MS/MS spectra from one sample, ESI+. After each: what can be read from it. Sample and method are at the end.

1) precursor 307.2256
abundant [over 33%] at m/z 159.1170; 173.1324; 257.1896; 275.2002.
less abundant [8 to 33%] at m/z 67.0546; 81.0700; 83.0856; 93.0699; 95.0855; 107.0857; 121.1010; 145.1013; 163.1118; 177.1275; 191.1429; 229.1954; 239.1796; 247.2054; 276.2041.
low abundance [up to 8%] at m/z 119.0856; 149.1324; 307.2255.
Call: Fragments: 275.2002 C18H27O2+, 159.1170 C12H15+. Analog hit: FA 18:2;O3 | [M+H-2H2O]+ | delta +14.0157 | +CH2. That gives C19H31O3+. The formula is firmer than the structure. It comes off at 7.3 min.

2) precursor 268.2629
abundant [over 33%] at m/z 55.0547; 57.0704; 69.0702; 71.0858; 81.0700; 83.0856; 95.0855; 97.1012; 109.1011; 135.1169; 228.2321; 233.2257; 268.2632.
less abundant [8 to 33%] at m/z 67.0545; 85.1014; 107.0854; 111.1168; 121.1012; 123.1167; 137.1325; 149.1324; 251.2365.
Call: Fragment formulas: 97.1012 C7H13+, 95.0855 C7H11+, 81.0700 C6H9+. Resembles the [M+H]+ spectrum of FA 18:1 amide (m/z 282.2791); the precursor differs by -CH2. So [M+H]+ of C17H33NO. Most simply one CH2 fewer (demethylated form or lower homolog), position undetermined. The formula is firmer than the structure. It comes off at 7.4 min.

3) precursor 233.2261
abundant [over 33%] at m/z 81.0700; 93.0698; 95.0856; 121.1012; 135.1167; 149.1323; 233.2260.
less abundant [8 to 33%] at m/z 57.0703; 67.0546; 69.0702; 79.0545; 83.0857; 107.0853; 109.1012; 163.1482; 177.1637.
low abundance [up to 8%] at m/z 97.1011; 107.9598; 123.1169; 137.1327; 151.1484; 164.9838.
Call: The ion is C17H29+. It comes off at 7.4 min.

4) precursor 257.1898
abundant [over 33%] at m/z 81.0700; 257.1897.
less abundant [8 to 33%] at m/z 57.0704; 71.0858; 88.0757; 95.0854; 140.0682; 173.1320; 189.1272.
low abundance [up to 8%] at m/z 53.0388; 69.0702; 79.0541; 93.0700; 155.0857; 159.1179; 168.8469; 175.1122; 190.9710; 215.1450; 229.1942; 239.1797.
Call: The ion is C18H25O+. It comes off at 7.3 min.

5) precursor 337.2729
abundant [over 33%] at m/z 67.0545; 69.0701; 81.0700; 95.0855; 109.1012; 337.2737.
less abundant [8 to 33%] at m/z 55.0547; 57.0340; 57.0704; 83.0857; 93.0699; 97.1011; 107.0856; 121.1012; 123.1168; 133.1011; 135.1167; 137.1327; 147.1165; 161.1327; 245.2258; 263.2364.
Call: Fragment formulas: 95.0855 C7H11+, 81.0700 C6H9+. The ion is C21H37O3+. It comes off at 7.5 min.

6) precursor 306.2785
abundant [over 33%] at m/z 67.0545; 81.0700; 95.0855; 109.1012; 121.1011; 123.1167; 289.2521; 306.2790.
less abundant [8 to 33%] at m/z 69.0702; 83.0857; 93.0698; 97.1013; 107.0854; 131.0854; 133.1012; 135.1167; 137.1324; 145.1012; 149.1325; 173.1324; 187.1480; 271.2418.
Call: The ion is C20H36NO+. It comes off at 7.6 min.

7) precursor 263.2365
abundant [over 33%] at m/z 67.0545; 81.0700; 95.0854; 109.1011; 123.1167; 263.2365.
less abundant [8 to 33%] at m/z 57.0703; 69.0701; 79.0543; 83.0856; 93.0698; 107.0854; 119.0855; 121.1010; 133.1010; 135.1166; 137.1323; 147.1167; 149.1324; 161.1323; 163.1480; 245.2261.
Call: The ion is C18H31O+. It comes off at 7.3 min.

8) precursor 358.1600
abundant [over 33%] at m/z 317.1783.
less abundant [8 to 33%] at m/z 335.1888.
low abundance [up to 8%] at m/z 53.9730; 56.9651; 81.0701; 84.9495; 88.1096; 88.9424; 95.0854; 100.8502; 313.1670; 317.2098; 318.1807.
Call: Unassigned. It comes off at 7.5 min.

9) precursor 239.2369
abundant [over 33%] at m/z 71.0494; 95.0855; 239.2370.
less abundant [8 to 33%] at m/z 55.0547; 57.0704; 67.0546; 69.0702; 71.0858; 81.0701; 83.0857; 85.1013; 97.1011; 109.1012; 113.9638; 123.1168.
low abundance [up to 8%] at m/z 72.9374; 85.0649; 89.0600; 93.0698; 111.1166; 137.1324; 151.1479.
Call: The ion is C16H31O+. Class: Fatty Acyls. It comes off at 7.2 min.

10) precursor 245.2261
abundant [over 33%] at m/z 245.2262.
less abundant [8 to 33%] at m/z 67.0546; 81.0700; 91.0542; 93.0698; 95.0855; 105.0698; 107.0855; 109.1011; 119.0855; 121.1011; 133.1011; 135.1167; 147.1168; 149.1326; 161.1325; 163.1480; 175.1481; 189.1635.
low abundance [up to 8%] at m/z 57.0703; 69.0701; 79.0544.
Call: Fragments: 161.1325 C12H17+, 133.1011 C10H13+. The ion is C18H29+. It comes off at 7.4 min.

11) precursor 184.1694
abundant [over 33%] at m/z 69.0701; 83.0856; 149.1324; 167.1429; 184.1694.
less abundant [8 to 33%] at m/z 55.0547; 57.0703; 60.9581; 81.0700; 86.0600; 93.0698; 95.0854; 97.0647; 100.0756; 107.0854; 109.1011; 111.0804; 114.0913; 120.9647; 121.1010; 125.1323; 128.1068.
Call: The ion is C11H22NO+. It comes off at 7.3 min.
Ranked candidates for C11H23NO2 [M+H-H2O]+: 3-hydroxyundecanamide, CCCCCCCCC(O)CC(N)=O, p=0.23; not listed, p=0.77

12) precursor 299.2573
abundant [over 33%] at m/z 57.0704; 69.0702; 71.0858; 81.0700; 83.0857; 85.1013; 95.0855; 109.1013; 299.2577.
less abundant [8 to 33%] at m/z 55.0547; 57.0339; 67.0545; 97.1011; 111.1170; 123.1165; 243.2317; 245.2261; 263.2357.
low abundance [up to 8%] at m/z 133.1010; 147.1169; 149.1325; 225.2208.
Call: The ion is C18H35O3+. Class: Glycerolipids. It comes off at 7.4 min.

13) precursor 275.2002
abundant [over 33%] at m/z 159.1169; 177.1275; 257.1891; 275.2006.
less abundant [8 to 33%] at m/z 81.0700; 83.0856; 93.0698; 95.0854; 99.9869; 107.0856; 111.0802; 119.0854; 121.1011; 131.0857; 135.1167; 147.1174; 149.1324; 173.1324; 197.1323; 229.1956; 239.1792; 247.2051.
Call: The ion is C18H27O2+. It comes off at 7.3 min.

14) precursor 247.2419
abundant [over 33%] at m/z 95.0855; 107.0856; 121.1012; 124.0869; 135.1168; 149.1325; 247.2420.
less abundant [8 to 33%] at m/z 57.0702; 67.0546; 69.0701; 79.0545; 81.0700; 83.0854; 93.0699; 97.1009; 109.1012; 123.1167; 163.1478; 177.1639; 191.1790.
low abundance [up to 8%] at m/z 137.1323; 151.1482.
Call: The ion is C18H31+. It comes off at 7.6 min.

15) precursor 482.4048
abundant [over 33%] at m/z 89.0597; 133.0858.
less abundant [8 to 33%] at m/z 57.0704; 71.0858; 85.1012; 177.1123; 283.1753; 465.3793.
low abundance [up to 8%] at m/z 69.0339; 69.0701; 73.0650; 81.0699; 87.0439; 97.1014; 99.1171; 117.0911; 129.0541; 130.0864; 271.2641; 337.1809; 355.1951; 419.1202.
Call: C25H56NO7+; most likely C25H52O7 as [M+NH4]+. No structure assigned. Class: Organooxygen compounds. It comes off at 7.5 min.
Ranked candidates for C25H52O7 [M+NH4]+: CCCCCCCCCCCCCOCCOCCOCCOCCOCCOCCO, p=0.30; CC(C)CCCCCCCCCCOCCOCCOCCOCCOCCOCCO, p=0.11; not listed, p=0.59

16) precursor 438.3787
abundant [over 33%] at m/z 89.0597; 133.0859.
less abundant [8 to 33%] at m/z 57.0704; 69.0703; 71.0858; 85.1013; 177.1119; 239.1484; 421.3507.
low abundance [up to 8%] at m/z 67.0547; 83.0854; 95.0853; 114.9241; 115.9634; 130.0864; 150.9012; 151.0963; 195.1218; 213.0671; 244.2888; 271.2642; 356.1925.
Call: Main product ions: 421.3507 C23H49O6+, 239.1484 C10H23O6+, 85.1013 C6H13+, 71.0858 C5H11+, 69.0703 C5H9+, 57.0704 C4H9+. C23H52NO6+; most likely C23H48O6 as [M+NH4]+. No structure assigned. Class: Organooxygen compounds. It comes off at 7.6 min.
Ranked candidates for C23H48O6 [M+NH4]+: 2-[2-[2-[2-(2-tridecoxyethoxy)ethoxy]ethoxy]ethoxy]ethanol, CCCCCCCCCCCCCOCCOCCOCCOCCOCCO, p=0.30; not listed, p=0.70

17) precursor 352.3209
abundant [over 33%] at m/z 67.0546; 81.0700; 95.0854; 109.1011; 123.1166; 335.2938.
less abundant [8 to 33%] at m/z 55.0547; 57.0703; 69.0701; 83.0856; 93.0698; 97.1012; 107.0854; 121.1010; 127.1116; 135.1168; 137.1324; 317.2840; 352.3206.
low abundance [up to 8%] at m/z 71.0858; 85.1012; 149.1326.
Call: C22H42NO2+; most likely C22H38O2 as [M+NH4]+. No structure assigned. Class: Fatty Acyls. It comes off at 7.5 min.

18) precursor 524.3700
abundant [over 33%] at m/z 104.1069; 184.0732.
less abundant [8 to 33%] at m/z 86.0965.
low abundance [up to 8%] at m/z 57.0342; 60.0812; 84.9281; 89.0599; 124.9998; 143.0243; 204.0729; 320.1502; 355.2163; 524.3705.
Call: lysophosphatidylcholine; LPC 18:0; C26H54NO7P; [M+H]+. It comes off at 7.2 min.

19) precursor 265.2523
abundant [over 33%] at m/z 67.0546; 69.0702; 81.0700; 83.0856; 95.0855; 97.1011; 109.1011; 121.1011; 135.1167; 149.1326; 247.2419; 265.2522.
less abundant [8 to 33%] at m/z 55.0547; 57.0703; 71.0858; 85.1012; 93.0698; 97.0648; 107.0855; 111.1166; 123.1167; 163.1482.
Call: Main product ions: 95.0855 C7H11+, 83.0856 C6H11+, 69.0702 C5H9+. The ion is C18H33O+. It comes off at 7.6 min.

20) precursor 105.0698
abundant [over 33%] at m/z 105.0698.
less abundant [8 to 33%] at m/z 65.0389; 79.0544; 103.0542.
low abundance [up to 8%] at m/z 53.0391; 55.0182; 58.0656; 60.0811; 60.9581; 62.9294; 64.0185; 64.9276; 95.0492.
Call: The ion is C8H9+. It comes off at 7.3 min.

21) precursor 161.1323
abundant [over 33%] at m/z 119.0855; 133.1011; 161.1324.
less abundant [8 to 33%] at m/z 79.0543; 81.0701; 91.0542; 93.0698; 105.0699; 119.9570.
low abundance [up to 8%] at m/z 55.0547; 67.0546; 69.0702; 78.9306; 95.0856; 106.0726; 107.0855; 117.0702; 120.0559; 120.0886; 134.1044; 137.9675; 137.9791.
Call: Assigned ions: 133.1011 C10H13+, 119.0855 C9H11+. The ion is C12H17+. May be an in-source fragment. It comes off at 7.3 min.

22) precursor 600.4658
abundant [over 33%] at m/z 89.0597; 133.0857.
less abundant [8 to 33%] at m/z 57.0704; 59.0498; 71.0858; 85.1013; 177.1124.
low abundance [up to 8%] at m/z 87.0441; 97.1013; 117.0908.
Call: [M+NH4]+ of Polidocanol (C30H62O10); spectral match. CCCCCCCCCCCCOCCOCCOCCOCCOCCOCCOCCOCCOCCO Branching and double-bond position are not determined by this spectrum. It comes off at 7.1 min.

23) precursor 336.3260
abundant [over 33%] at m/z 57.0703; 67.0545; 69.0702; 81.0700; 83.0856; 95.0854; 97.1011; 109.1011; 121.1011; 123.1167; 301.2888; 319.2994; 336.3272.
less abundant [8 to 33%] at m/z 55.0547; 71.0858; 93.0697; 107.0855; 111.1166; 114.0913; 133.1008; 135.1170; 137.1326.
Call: C22H42NO+; most likely C22H41NO as [M+H]+. No structure assigned. It comes off at 7.2 min.

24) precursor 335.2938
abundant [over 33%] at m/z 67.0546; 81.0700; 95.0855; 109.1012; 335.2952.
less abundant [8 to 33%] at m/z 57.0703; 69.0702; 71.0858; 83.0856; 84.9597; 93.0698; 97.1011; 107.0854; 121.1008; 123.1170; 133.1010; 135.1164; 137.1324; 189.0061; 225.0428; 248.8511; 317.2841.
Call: Assigned ions: 123.1170 C9H15+, 109.1012 C8H13+, 95.0855 C7H11+, 81.0700 C6H9+, 69.0702 C5H9+, 67.0546 C5H7+. The ion is C22H39O2+. Class: Fatty Acyls. It comes off at 7.5 min.

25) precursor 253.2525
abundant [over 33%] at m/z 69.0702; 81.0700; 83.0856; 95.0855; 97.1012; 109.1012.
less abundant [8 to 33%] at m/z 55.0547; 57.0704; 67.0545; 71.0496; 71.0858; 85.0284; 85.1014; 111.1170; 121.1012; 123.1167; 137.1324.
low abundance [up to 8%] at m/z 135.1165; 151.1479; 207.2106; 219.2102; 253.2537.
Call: Main product ions: 109.1012 C8H13+, 97.1012 C7H13+, 95.0855 C7H11+, 83.0856 C6H11+, 81.0700 C6H9+, 69.0702 C5H9+. The ion is C17H33O+. It comes off at 7.6 min.

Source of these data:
Source: Mus musculus
Instrument: Q Exactive
Method: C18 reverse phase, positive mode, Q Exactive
Extract: methanol-water (4:1)
Material: serum
Strain: C57BL/6N
Treatment: sleep deprivation
Data set: ONR Primary - plasma
